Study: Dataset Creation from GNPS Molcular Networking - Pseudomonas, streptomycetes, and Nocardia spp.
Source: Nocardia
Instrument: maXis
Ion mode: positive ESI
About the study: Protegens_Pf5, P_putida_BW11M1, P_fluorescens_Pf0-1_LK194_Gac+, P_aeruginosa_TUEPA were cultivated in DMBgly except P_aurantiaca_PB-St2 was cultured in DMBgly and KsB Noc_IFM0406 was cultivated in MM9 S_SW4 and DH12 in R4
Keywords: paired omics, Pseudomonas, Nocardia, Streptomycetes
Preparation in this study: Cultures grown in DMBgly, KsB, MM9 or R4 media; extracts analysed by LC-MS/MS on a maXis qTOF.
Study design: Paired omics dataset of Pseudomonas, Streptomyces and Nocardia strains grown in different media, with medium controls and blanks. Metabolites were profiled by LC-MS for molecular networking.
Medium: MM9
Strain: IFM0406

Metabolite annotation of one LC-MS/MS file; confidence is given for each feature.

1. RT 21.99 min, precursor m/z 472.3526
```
59.0490	43 (C3H7O+),
89.0597	25 (C4H9O2+),
99.0805	8 (C6H11O+),
101.0597	14 (C5H9O2+),
103.0754	100 (C5H11O2+),
104.0788	6,
117.0914	36 (C6H13O2+),
147.1015	13 (C7H15O3+),
161.1178	9 (C8H17O3+),
219.1597	9 (C11H23O4+)
```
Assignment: C22H50NO9+; most likely C22H46O9 as [M+NH4]+. No structure assigned. Likely class: Organooxygen compounds.

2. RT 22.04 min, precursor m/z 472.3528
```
59.0491	34 (C3H7O+),
89.0597	28 (C4H9O2+),
99.0806	6 (C6H11O+),
101.0597	15 (C5H9O2+),
103.0754	100 (C5H11O2+),
115.0754	7 (C6H11O2+),
117.0909	42 (C6H13O2+),
147.1015	9 (C7H15O3+),
161.1178	14 (C8H17O3+),
219.1599	8 (C11H23O4+)
```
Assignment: C22H50NO9+; most likely C22H46O9 as [M+NH4]+. No structure assigned.

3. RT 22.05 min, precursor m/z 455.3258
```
59.0489	64 (C3H7O+),
84.0803	8,
86.0961	7,
89.0598	32 (C4H9O2+),
101.0601	18 (C5H9O2+),
103.0756	100 (C5H11O2+),
115.0760	7 (C6H11O2+),
117.0914	36 (C6H13O2+),
147.1015	7 (C7H15O3+),
161.1164	9 (C8H17O3+)
```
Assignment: C22H47O9+; most likely C22H46O9 as [M+H]+. No structure assigned. Likely class: Organooxygen compounds.
Chance of each structure for C22H46O9 [M+H]+: OCCCOCCCOCCCOCCCOCCCOCCCOCCOCCO (in silico), p=6%; CC(CO)OCC(C)OCC(C)OCC(C)OCC(C)OCC(C)OCCOCCO (in silico), p=5%; something else, p=89%

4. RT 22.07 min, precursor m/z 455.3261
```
59.0490	57 (C3H7O+),
87.0437	6 (C4H7O2+),
89.0594	35 (C4H9O2+),
101.0600	10 (C5H9O2+),
103.0757	100 (C5H11O2+),
104.0786	6,
115.0753	7 (C6H11O2+),
117.0911	25 (C6H13O2+),
147.1027	6 (C7H15O3+),
161.1179	7 (C8H17O3+)
```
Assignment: The ion is C22H47O9+.

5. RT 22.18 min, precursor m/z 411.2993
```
59.0488	83 (C3H7O+),
60.0524	5,
70.0651	5,
87.0808	5 (C5H11O+),
99.0803	9 (C6H11O+),
101.0597	11,
103.0754	100 (C5H11O2+),
115.0753	7,
117.0910	44 (C6H13O2+),
161.1174	7 (C8H17O3+)
```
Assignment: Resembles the [M+H]+ spectrum of PPG (7) (CC(O)COC(C)COC(C)COC(C)COC(C)COC(C)COC(C)CO, m/z 425.3109); the precursor differs by -CH2. That gives C20H42O8 ([M+H]+). The formula is firmer than the structure.

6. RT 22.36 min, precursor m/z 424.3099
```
59.0490	30 (C3H7O+),
103.0755	100 (C5H11O2+),
117.0912	29 (C6H13O2+),
187.1483	14 (C14H19+),
199.1489	11 (C15H19+),
201.1634	14 (C15H21+),
205.1583	22 (C14H21O+),
360.2901	13 (C23H38NO2+),
374.2694	24 (C23H36NO3+),
406.2963	18 (C24H40NO4+)
```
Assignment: The ion is C24H42NO5+.

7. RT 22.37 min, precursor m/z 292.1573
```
106.0653	50 (C7H8N+),
148.0759	42 (C9H10NO+),
170.0967	24 (C12H12N+),
190.1228	31 (C12H16NO+),
192.1021	20 (C11H14NO2+),
200.1073	30 (C13H14NO+),
204.1386	25 (C13H18NO+),
206.0817	40 (C11H12NO3+),
218.1180	100 (C13H16NO2+),
232.1336	37 (C14H18NO2+)
```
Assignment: C16H22NO4+; most likely C16H21NO4 as [M+H]+. No structure assigned.
Chance of each structure for C16H21NO4 [M+H]+: Obscurolide A4, COCc1ccc(NC2CC(=O)OC2C=CC(C)O)cc1, p=26%; Obscurolide-B4, CC=CC(O)C1OC(=O)CC1Nc1ccc(COC)cc1, p=9%; something else, p=65%

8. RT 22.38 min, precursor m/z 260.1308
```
67.0540	24 (C5H7+),
70.0649	100 (C4H8N+),
81.0697	24 (C6H9+),
105.0697	29 (C8H9+),
106.0653	100 (C7H8N+),
181.0889	28 (C13H11N+•),
192.0660	80 (C10H10NO3+),
198.0914	33 (C13H12NO+),
200.1063	30 (C13H14NO+),
260.1287	62 (C15H18NO3+ precursor)
```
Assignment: C15H18NO3+; most likely C15H17NO3 as [M+H]+. No structure assigned.

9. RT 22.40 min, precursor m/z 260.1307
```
70.0648	67 (C4H8N+),
91.0543	21 (C7H7+),
105.0702	30 (C8H9+),
106.0655	100 (C7H8N+),
134.0602	20 (C8H8NO+),
192.0659	80 (C10H10NO3+),
198.0915	25 (C13H12NO+),
200.1072	19 (C13H14NO+),
227.0935	33 (C14H13NO2+•),
260.1286	59 (C15H18NO3+ precursor)
```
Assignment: C15H18NO3+; most likely C15H17NO3 as [M+H]+. No structure assigned.

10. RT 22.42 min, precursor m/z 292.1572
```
95.0493	22 (C6H7O+),
106.0652	56 (C7H8N+),
148.0758	53 (C9H10NO+),
170.0967	28 (C12H12N+),
190.1228	34 (C12H16NO+),
200.1074	32 (C13H14NO+),
204.1386	25 (C13H18NO+),
206.0815	41 (C11H12NO3+),
218.1179	100 (C13H16NO2+),
232.1336	38 (C14H18NO2+)
```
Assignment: C16H22NO4+; most likely C16H21NO4 as [M+H]+. No structure assigned.
Chance of each structure for C16H21NO4 [M+H]+: Obscurolide A4, COCc1ccc(NC2CC(=O)OC2C=CC(C)O)cc1, p=26%; Obscurolide-B4, CC=CC(O)C1OC(=O)CC1Nc1ccc(COC)cc1, p=9%; something else, p=65%

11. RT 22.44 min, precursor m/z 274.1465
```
67.0544	11 (C5H7+),
99.9868	11,
130.0655	17 (C9H8N+),
148.0758	100 (C9H10NO+),
170.0966	18 (C12H12N+),
182.0965	19 (C13H12N+),
196.1120	12 (C14H14N+),
204.1384	26 (C13H18NO+),
214.1232	13 (C14H16NO+),
242.1170	13 (C15H16NO2+)
```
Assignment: C16H20NO3+; most likely C16H19NO3 as [M+H]+. No structure assigned.

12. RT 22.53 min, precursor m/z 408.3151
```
70.0649	100 (C4H8N+),
103.0754	99 (C5H11O2+),
200.1278	48 (C10H18NO3+),
201.1637	43 (C15H21+),
203.1800	47 (C15H23+),
213.1241	48,
257.2260	40 (C19H29+),
307.1274	46,
390.3007	55 (C24H40NO3+),
408.3113	39 (C24H42NO4+ precursor)
```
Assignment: C24H42NO4+; most likely C24H41NO4 as [M+H]+. No structure assigned.

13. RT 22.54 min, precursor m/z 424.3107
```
59.0487	25 (C3H7O+),
103.0754	100 (C5H11O2+),
117.0914	25 (C6H13O2+),
187.1479	17 (C14H19+),
201.1635	18 (C15H21+),
205.1593	34 (C14H21O+),
360.2905	31 (C23H38NO2+),
374.2687	51 (C23H36NO3+),
406.2969	17 (C24H40NO4+),
424.3058	17 (C24H42NO5+ precursor)
```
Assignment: C24H42NO5+; most likely C24H41NO5 as [M+H]+. No structure assigned.

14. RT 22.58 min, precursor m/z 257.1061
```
106.0647	3 (C7H8N+),
192.0657	2,
198.0662	28 (C11H8N3O+),
199.0690	3,
200.0831	2,
216.0771	33 (C11H10N3O2+),
217.0803	6,
239.0927	17 (C13H11N4O+),
244.0733	2,
257.1038	100 (C13H13N4O2+ precursor)
```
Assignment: The ion is C13H13N4O2+.

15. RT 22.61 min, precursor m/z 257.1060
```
172.0869	3 (C10H10N3+),
198.0667	30 (C11H8N3O+),
199.0712	3,
200.0814	2 (C11H10N3O+),
216.0769	36 (C11H10N3O2+),
217.0802	4,
239.0931	23 (C13H11N4O+),
240.0962	3,
244.0721	2,
257.1035	100 (C13H13N4O2+ precursor)
```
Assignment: The ion is C13H13N4O2+.

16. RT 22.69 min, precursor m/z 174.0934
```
105.0568	17 (C7H7N+•),
116.0501	17 (C8H6N+),
117.0571	50 (C8H7N+•),
130.0642	26 (C9H8N+),
131.0728	48 (C9H9N+•),
133.0525	100 (C8H7NO+•),
143.0733	30 (C10H9N+•),
148.0761	80 (C9H10NO+),
159.0682	88 (C10H9NO+•),
174.0919	70 (C11H12NO+ precursor)
```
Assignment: The ion is C11H12NO+.

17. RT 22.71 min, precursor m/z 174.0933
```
105.0574	20 (C7H7N+•),
116.0498	11 (C8H6N+),
117.0572	45 (C8H7N+•),
131.0730	28 (C9H9N+•),
133.0524	100 (C8H7NO+•),
134.0592	13 (C8H8NO+),
143.0730	15 (C10H9N+•),
148.0759	62 (C9H10NO+),
159.0684	44 (C10H9NO+•),
174.0912	31 (C11H12NO+ precursor)
```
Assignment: The ion is C11H12NO+.

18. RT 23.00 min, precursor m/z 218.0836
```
145.0527	5,
203.0581	100 (C11H9NO3+•),
204.0617	13,
218.0813	56 (C12H12NO3+ precursor)
```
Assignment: C12H12NO3+; most likely C12H11NO3 as [M+H]+. No structure assigned.

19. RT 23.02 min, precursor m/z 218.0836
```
102.0200	4,
203.0578	100 (C11H9NO3+•),
204.0611	11,
218.0815	56 (C12H12NO3+ precursor)
```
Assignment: C12H12NO3+; most likely C12H11NO3 as [M+H]+. No structure assigned.

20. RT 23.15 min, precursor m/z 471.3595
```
86.0963	73 (C5H12N+),
89.0594	8,
103.0760	4 (C5H11O2+),
199.1805	100 (C11H23N2O+),
200.1830	12,
227.1758	73 (C12H23N2O2+),
228.1782	9,
245.1866	14 (C12H25N2O3+)
```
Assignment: The ion is C24H47N4O5+.

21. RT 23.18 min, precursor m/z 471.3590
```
86.0964	79 (C5H12N+),
89.0596	13,
199.1809	100 (C11H23N2O+),
200.1837	16,
227.1757	82 (C12H23N2O2+),
228.1790	9,
245.1861	20 (C12H25N2O3+)
```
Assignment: The ion is C24H47N4O5+.

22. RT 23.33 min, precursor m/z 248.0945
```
123.0918	13,
160.0764	70 (C10H10NO+),
161.0790	9,
188.0709	100 (C11H10NO2+),
189.0745	17
```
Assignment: C13H14NO4+; most likely C13H13NO4 as [M+H]+. No structure assigned.

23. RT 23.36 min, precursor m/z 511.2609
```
227.1182	78 (C14H15N2O+),
228.1205	11,
229.1552	9 (C11H21N2O3+),
255.1130	100 (C15H15N2O2+),
256.1162	16,
283.1083	20 (C16H15N2O3+)
```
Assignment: C27H35N4O6+; most likely C27H34N4O6 as [M+H]+. No structure assigned.

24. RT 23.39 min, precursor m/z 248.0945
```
123.0918	31,
145.0521	5,
160.0757	73 (C10H10NO+),
161.0789	8,
188.0709	100 (C11H10NO2+),
189.0742	17
```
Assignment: C13H14NO4+; most likely C13H13NO4 as [M+H]+. No structure assigned.

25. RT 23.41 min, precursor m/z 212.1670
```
67.0542	25 (C5H7+),
69.0700	64 (C5H9+),
70.0650	100 (C4H8N+),
79.0543	31 (C6H7+),
81.0702	44 (C6H9+),
83.0853	65 (C6H11+),
84.9598	41,
86.0964	59 (C5H12N+),
93.0698	46 (C7H9+),
107.0859	28 (C8H11+)
```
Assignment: The ion is C12H22NO2+.

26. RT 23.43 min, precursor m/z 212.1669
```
69.0697	100 (C5H9+),
70.0647	77 (C4H8N+),
81.0696	68 (C6H9+),
83.0857	66 (C6H11+),
84.9598	50,
86.0966	52 (C5H12N+),
93.0697	48 (C7H9+),
97.0653	30 (C6H9O+),
98.0603	33 (C5H8NO+),
107.0854	29 (C8H11+)
```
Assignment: The ion is C12H22NO2+.

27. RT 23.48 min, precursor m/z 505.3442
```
86.0964	39 (C5H12N+),
120.0810	12 (C8H10N+),
233.1650	100 (C14H21N2O+),
234.1689	15,
245.1864	13 (C12H25N2O3+),
261.1602	57 (C15H21N2O2+),
262.1636	8
```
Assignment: The ion is C27H45N4O5+.

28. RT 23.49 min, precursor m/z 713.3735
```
189.1024	100 (C11H13N2O+),
217.0974	24 (C12H13N2O2+),
260.1396	56 (C14H18N3O2+),
267.1495	49 (C17H19N2O+),
288.1344	77 (C15H18N3O3+),
295.1443	81 (C18H19N2O2+),
296.1478	20,
331.1652	52,
348.1922	24 (C18H26N3O4+),
366.1812	49 (C21H24N3O3+)
```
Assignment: C39H49N6O7+; most likely C39H48N6O7 as [M+H]+. No structure assigned.

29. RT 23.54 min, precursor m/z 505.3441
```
86.0964	37 (C5H12N+),
120.0808	14 (C8H10N+),
233.1651	100 (C14H21N2O+),
234.1683	16,
245.1869	13 (C12H25N2O3+),
261.1603	50 (C15H21N2O2+),
262.1639	9
```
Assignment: The ion is C27H45N4O5+.

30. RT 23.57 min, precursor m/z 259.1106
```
84.0099	23,
160.0767	16 (C10H10NO+),
189.1021	94 (C11H13N2O+),
198.0904	16 (C13H12NO+),
199.0854	22 (C12H11N2O+),
200.0717	100 (C12H10NO2+),
200.0898	16,
216.1028	22 (C13H14NO2+),
217.0967	22 (C12H13N2O2+),
257.1740	26
```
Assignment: C14H15N2O3+; most likely C14H14N2O3 as [M+H]+. No structure assigned.
Chance of each structure for C14H16N2O4 [M+H-H2O]+: 2-acetamido-3-(5-methoxy-1H-indol-3-yl)propanoic acid, COc1ccc2[nH]cc(CC(NC(C)=O)C(=O)O)c2c1, p=12%; something else, p=88%

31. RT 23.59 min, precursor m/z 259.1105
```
72.0806	15 (C4H10N+),
84.0095	18,
160.0759	16 (C10H10NO+),
162.0923	16 (C10H12NO+),
189.1027	100 (C11H13N2O+),
199.0864	50 (C12H11N2O+),
200.0708	94 (C12H10NO2+),
201.0736	17,
217.0981	37 (C12H13N2O2+),
257.1721	21
```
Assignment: C14H15N2O3+; most likely C14H14N2O3 as [M+H]+. No structure assigned.
Chance of each structure for C14H16N2O4 [M+H-H2O]+: 2-acetamido-3-(5-methoxy-1H-indol-3-yl)propanoic acid, COc1ccc2[nH]cc(CC(NC(C)=O)C(=O)O)c2c1, p=12%; something else, p=88%

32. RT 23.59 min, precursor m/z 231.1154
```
160.0766	9 (C10H10NO+),
162.0915	16 (C10H12NO+),
172.0761	10 (C11H10NO+),
175.0641	12 (C10H9NO2+•),
185.0475	26 (C11H7NO2+•),
189.1023	100 (C11H13N2O+),
190.0864	69 (C11H12NO2+),
190.1060	12,
191.0895	10,
200.0713	25 (C12H10NO2+)
```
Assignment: The ion is C13H15N2O2+.

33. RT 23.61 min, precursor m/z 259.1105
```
106.0655	9 (C7H8N+),
160.0764	15 (C10H10NO+),
189.1027	100 (C11H13N2O+),
190.1067	11,
199.0864	32 (C12H11N2O+),
200.0710	49 (C12H10NO2+),
200.0898	10,
213.1028	14 (C13H13N2O+),
217.0981	25 (C12H13N2O2+),
257.1719	10
```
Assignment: The ion is C14H15N2O3+.

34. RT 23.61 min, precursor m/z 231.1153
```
162.0917	12 (C10H12NO+),
174.0784	8,
175.0621	10,
185.0471	24 (C11H7NO2+•),
188.0956	9,
189.1027	100 (C11H13N2O+),
190.0866	69 (C11H12NO2+),
190.1042	15,
191.0910	7,
200.0711	27 (C12H10NO2+)
```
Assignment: The ion is C13H15N2O2+.

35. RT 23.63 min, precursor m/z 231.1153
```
162.0920	15 (C10H12NO+),
174.0793	9,
175.0629	8,
185.0475	18 (C11H7NO2+•),
188.0943	8,
189.1024	100 (C11H13N2O+),
190.0866	54 (C11H12NO2+),
190.1053	15,
191.0902	9,
200.0704	20 (C12H10NO2+)
```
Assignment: The ion is C13H15N2O2+.

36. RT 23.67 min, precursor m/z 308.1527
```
162.0550	42 (C9H8NO2+),
188.0710	100 (C11H10NO2+),
190.0866	33 (C11H12NO2+),
204.1022	37 (C12H14NO2+),
218.1180	36 (C13H16NO2+),
220.0608	48 (C11H10NO4+),
228.1022	45 (C14H14NO2+),
230.1178	37 (C14H16NO2+),
232.0974	31 (C13H14NO3+),
248.1284	55 (C14H18NO3+)
```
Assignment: C16H22NO5+; most likely C16H21NO5 as [M+H]+. No structure assigned.

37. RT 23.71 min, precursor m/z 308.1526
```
162.0555	51 (C9H8NO2+),
164.0708	28 (C9H10NO2+),
188.0710	100 (C11H10NO2+),
204.1021	40 (C12H14NO2+),
206.0815	34 (C11H12NO3+),
218.1177	33 (C13H16NO2+),
220.0607	45 (C11H10NO4+),
228.1025	50 (C14H14NO2+),
230.1178	31 (C14H16NO2+),
248.1284	59 (C14H18NO3+)
```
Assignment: C16H22NO5+; most likely C16H21NO5 as [M+H]+. No structure assigned.

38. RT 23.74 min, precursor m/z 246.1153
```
70.0653	40 (C4H8N+),
91.0537	31 (C7H7+),
120.0810	42 (C8H10N+),
131.0024	31,
186.0914	35 (C12H12NO+),
187.0760	42 (C12H11O2+),
188.0714	100 (C11H10NO2+),
189.0665	37,
204.0668	34 (C11H10NO3+),
217.1355	34
```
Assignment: The ion is C14H16NO3+.
